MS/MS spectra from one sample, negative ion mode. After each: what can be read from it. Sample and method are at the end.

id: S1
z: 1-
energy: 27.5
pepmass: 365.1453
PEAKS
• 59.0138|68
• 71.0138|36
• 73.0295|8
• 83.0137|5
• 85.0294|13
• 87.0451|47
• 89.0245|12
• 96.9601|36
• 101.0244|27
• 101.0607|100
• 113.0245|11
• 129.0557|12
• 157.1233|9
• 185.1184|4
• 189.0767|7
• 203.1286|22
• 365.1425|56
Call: The ion is C15H25O10-. Estimated probability 0.95.
Assigned peaks: m/z 365.1425 C15H25O10- precursor | m/z 203.1286 C10H19O4- | m/z 189.0767 C8H13O5- | m/z 185.1184 C10H17O3- | m/z 157.1233 C9H17O2- | m/z 129.0557 C6H9O3- | m/z 113.0245 C5H5O3- | m/z 101.0607 C5H9O2- | m/z 101.0244 C4H5O3- | m/z 89.0245 C3H5O3- | m/z 87.0451 C4H7O2- | m/z 85.0294 C4H5O2- | m/z 83.0137 C4H3O2- | m/z 73.0295 C3H5O2- | m/z 71.0138 C3H3O2- | m/z 59.0138 C2H3O2-

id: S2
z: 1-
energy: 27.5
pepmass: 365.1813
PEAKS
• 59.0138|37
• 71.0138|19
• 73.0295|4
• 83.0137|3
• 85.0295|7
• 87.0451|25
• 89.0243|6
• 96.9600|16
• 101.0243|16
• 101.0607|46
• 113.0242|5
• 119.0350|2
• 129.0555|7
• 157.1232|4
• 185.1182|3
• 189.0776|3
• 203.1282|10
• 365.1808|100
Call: The ion is C16H29O9-. Estimated probability 1.00.
Assigned peaks: m/z 365.1808 C16H29O9- precursor | m/z 189.0776 C8H13O5- | m/z 185.1182 C10H17O3- | m/z 157.1232 C9H17O2- | m/z 129.0555 C6H9O3- | m/z 119.0350 C4H7O4- | m/z 113.0242 C5H5O3- | m/z 101.0607 C5H9O2- | m/z 101.0243 C4H5O3- | m/z 89.0243 C3H5O3- | m/z 87.0451 C4H7O2- | m/z 85.0295 C4H5O2- | m/z 83.0137 C4H3O2- | m/z 73.0295 C3H5O2- | m/z 71.0138 C3H3O2- | m/z 59.0138 C2H3O2-

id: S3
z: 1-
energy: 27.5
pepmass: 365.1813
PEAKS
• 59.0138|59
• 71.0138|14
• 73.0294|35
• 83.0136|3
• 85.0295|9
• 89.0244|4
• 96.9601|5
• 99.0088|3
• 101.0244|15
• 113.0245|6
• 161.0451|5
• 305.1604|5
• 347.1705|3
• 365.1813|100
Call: The ion is C16H29O9-. Likely class: Fatty Acyls. Estimated probability 1.00.
Assigned peaks: m/z 365.1813 C16H29O9- precursor | m/z 347.1705 C16H27O8- (loss of H2O) | m/z 305.1604 C14H25O7- (loss of C2H4O2) | m/z 161.0451 C6H9O5- | m/z 113.0245 C5H5O3- | m/z 101.0244 C4H5O3- | m/z 99.0088 C4H3O3- | m/z 89.0244 C3H5O3- | m/z 85.0295 C4H5O2- | m/z 83.0136 C4H3O2- | m/z 73.0294 C3H5O2- | m/z 71.0138 C3H3O2- | m/z 59.0138 C2H3O2-

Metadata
Source given for the study: Salix chienii
Mass spectrometer: Q Exactive
Title: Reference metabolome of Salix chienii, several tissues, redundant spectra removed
